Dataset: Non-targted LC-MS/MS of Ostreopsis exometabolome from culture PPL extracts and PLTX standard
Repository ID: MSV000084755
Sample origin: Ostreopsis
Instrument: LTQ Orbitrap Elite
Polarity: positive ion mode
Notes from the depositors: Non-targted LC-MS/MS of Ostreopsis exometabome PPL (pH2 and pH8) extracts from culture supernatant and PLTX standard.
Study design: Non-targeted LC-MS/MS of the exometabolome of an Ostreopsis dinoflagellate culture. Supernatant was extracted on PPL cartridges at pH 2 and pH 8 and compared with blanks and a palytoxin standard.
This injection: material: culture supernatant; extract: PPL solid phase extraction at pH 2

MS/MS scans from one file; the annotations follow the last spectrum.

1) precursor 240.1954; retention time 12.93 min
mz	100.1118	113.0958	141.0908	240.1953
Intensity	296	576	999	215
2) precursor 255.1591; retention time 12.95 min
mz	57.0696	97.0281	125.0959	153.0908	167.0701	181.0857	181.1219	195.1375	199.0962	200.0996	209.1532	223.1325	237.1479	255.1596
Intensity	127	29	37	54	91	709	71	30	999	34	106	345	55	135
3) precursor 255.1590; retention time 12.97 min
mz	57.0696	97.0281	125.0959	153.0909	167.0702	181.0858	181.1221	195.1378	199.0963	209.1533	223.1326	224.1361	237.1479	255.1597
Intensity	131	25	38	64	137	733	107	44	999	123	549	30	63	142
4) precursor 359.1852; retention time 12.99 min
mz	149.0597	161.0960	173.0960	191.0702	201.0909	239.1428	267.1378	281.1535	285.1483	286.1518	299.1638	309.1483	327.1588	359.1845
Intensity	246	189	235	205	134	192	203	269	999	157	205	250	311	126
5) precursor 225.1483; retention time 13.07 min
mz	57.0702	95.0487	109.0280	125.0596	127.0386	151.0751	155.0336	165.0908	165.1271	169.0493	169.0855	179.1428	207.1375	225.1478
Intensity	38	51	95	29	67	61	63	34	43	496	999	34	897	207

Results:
1 (240.1954): Likely formula C14H25NO2 ([M+H]+, ion C14H26NO2+).
2 (255.1591): Ion formula C14H23O4+; adduct and structure open.
3 (255.1590): Ion formula C14H23O4+; adduct and structure open.
4 (359.1852): Ion formula C21H27O5+; adduct and structure open.
5 (225.1483): Likely formula C13H20O3 ([M+H]+, ion C13H21O3+).
